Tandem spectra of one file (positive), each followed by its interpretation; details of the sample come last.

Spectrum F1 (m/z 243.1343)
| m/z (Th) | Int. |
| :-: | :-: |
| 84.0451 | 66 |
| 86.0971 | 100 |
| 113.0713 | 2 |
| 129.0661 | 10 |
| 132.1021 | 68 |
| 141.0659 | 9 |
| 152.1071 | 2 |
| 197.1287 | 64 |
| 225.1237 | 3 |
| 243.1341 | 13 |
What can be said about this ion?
The ion is C11H19N2O4+. Class: Carboxylic acids and derivatives. Confidence 1.00. tR 3.2 min.
Annotated peaks: 243.1341 C11H19N2O4+ precursor; 197.1287 C10H17N2O2+; 141.0659 C6H9N2O2+; 132.1021 C6H14NO2+; 129.0661 C5H9N2O2+; 86.0971 C5H12N+; 84.0451 C4H6NO+

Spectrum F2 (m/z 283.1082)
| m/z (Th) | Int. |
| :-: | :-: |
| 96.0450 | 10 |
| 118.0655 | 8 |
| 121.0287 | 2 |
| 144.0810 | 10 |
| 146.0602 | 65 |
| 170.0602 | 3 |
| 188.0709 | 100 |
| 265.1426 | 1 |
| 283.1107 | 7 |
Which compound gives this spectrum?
The ion is C16H15N2O3+. Confidence 0.94. tR 3.3 min.
Annotated peaks: 283.1107 C16H15N2O3+ precursor; 188.0709 C11H10NO2+; 146.0602 C9H8NO+; 144.0810 C10H10N+; 118.0655 C8H8N+; 96.0450 C5H6NO+
Chance of each structure for C16H15N2O3 [M]+: 23% O=C(O)C(Cc1c[nH]c2ccccc12)[n+]1cccc(O)c1 (in silico); 77% none of these

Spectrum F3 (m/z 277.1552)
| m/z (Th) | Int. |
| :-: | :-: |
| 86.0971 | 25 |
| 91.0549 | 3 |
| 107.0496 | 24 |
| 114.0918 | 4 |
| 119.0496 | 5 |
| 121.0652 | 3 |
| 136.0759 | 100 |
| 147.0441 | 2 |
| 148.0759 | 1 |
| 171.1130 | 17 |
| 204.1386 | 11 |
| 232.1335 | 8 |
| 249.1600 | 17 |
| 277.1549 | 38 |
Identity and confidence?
[M+H]+, C15H20N2O3, CC(C)CC1NC(=O)C(Cc2ccc(O)cc2)NC1=O, Cyclo(Tyr-Leu) [level 2] Regioisomers cannot be ruled out by MS2. Class: Carboxylic acids and derivatives. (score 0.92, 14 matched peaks). tR 3.3 min.
Annotated peaks: 277.1549 C15H21N2O3+ precursor; 249.1600 C14H21N2O2+; 232.1335 C14H18NO2+; 204.1386 C13H18NO+; 171.1130 C8H15N2O2+; 148.0759 C9H10NO+; 147.0441 C9H7O2+; 136.0759 C8H10NO+; 121.0652 C8H9O+; 119.0496 C8H7O+; 114.0918 C6H12NO+; 107.0496 C7H7O+; 91.0549 C7H7+; 86.0971 C5H12N+

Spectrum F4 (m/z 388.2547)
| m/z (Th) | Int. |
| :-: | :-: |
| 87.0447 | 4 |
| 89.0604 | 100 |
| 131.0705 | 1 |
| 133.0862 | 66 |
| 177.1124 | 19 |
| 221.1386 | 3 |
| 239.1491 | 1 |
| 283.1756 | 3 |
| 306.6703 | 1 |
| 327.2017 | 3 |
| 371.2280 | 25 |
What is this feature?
C16H34O9, seen as [M+NH4]+; assigned to Octaethylene glycol, OCCOCCOCCOCCOCCOCCOCCOCCO. Class: Organooxygen compounds. Confidence 0.91. tR 3.4 min.
Annotated peaks: 371.2280 C16H35O9+; 177.1124 C8H17O4+ from *CCOCCOCCOCCO; 133.0862 C6H13O3+ from *CCOCCOCCO; 89.0604 C4H9O2+ from *CCOCCO
Chance of each structure for C16H34O9 [M+NH4]+: 91% Octaethylene glycol, OCCOCCOCCOCCOCCOCCOCCOCCO; 9% none of these

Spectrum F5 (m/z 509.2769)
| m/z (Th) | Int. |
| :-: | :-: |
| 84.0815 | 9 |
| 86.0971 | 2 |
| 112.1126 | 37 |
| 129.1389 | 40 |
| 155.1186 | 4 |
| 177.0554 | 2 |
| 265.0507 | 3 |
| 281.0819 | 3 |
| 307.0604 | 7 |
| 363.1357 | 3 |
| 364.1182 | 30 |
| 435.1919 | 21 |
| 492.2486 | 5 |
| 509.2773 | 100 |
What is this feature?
C28H37N4O5+; most likely C28H36N4O5 as [M+H]+. No structure assigned. Confidence 0.98. tR 3.4 min.
Annotated peaks: 509.2773 C28H37N4O5+ precursor; 492.2486 C28H34N3O5+; 435.1919 C25H27N2O5+; 364.1182 C21H18NO5+; 363.1357 C21H19N2O4+; 307.0604 C18H11O5+; 281.0819 C17H13O4+; 177.0554 C10H9O3+; 155.1186 C8H15N2O+; 129.1389 C7H17N2+; 112.1126 C7H14N+; 86.0971 C5H12N+; 84.0815 C5H10N+

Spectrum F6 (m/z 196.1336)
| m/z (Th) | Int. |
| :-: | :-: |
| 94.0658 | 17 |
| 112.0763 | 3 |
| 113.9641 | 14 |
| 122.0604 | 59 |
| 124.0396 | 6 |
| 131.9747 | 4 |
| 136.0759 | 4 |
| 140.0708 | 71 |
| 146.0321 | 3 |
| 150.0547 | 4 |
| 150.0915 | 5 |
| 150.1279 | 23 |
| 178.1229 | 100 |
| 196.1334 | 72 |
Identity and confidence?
The ion is C11H18NO2+. Confidence 1.00. tR 3.4 min.
Annotated peaks: 196.1334 C11H18NO2+ precursor; 178.1229 C11H16NO+; 150.1279 C10H16N+; 150.0915 C9H12NO+; 140.0708 C7H10NO2+; 124.0396 C6H6NO2+; 122.0604 C7H8NO+; 94.0658 C6H8N+

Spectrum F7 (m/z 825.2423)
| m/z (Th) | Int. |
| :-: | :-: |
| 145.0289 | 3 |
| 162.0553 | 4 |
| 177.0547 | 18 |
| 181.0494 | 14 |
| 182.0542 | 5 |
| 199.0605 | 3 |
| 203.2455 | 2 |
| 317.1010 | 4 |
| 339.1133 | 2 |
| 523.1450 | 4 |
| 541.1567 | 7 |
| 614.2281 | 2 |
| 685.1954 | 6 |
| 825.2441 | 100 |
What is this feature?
Unknown. tR 3.5 min.

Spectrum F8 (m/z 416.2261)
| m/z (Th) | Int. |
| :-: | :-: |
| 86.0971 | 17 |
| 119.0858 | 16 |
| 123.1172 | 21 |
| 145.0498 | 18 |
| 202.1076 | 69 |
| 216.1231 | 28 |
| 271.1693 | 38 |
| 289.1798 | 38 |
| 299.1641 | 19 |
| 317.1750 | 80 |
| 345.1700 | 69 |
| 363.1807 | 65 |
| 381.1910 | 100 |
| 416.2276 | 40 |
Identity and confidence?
The ion is C20H34NO8+. Confidence 0.99. tR 3.6 min.
Annotated peaks: 416.2276 C20H34NO8+ precursor; 381.1910 C20H29O7+; 363.1807 C20H27O6+; 345.1700 C20H25O5+; 317.1750 C19H25O4+; 299.1641 C19H23O3+; 289.1798 C18H25O3+; 271.1693 C18H23O2+; 216.1231 C10H18NO4+; 202.1076 C9H16NO4+; 145.0498 C6H9O4+; 123.1172 C9H15+; 119.0858 C9H11+

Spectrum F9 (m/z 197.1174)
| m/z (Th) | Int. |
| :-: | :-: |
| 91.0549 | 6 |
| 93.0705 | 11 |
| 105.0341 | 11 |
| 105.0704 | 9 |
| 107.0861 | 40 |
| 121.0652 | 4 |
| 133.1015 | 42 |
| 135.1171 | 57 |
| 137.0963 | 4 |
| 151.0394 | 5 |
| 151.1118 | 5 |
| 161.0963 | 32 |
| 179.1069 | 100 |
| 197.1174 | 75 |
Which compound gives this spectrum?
[M+H]+, C11H16O3, CC1(C)CC(O)CC2(C)OC(=O)C=C12, Loliolide [level 2] Stereochemistry is not determined. tR 3.8 min.
Annotated peaks: 197.1174 C11H17O3+ precursor; 179.1069 C11H15O2+; 161.0963 C11H13O+; 151.1118 C10H15O+; 137.0963 C9H13O+; 135.1171 C10H15+; 133.1015 C10H13+; 121.0652 C8H9O+; 107.0861 C8H11+; 105.0704 C8H9+; 93.0705 C7H9+; 91.0549 C7H7+

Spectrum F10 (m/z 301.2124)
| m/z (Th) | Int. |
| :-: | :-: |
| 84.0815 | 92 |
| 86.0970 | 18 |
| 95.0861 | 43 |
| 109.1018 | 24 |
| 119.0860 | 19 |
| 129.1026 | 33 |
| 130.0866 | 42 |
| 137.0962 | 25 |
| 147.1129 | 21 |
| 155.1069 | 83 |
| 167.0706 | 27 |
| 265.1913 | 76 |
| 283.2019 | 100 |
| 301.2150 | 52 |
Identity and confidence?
Not annotated. tR 3.9 min.

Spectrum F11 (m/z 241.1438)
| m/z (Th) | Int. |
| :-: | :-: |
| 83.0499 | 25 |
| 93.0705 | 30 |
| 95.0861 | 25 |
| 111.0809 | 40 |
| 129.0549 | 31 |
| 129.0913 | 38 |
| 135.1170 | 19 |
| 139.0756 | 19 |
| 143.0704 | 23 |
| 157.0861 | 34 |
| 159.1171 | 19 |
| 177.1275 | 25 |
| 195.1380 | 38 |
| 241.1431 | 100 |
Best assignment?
C13H21O4+ fits the precursor and fragments; [M+H]+ of C13H20O4. Structure not assigned. tR 3.9 min.
Annotated peaks: 241.1431 C13H21O4+ precursor; 195.1380 C12H19O2+; 177.1275 C12H17O+; 159.1171 C12H15+; 157.0861 C8H13O3+; 143.0704 C7H11O3+; 139.0756 C8H11O2+; 135.1170 C10H15+; 129.0913 C7H13O2+; 129.0549 C6H9O3+; 111.0809 C7H11O+; 95.0861 C7H11+; 93.0705 C7H9+; 83.0499 C5H7O+

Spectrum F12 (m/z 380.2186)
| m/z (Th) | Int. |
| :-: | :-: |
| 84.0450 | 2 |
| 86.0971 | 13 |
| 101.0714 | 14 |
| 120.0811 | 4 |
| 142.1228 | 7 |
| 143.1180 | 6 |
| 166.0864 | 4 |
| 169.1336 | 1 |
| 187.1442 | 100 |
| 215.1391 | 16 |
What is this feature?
C19H30N3O5+; most likely C19H29N3O5 as [M+H]+. No structure assigned. Class: Polypeptides. Confidence 1.00. tR 3.9 min.
Annotated peaks: 215.1391 C10H19N2O3+; 187.1442 C9H19N2O2+; 143.1180 C7H15N2O+; 142.1228 C8H16NO+; 120.0811 C8H10N+; 101.0714 C4H9N2O+; 86.0971 C5H12N+
Chance of each structure for C19H29N3O5 [M+H]+: 44% Thr-Ile-Phe, CCC(C)C(NC(=O)C(N)C(C)O)C(=O)NC(Cc1ccccc1)C(=O)O; 7% Thr-Leu-Phe, CC(C)CC(NC(=O)C(N)C(C)O)C(=O)NC(Cc1ccccc1)C(=O)O; 49% none of these

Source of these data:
Species: Mus musculus
Instrument: Q Exactive
Preparation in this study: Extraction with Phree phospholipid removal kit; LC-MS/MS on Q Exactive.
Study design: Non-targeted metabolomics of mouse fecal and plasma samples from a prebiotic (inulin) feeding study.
This injection: treatment: inulin prebiotic; extract: Phree phospholipid removal kit
Project: Plasma and Fecal Samples
MassIVE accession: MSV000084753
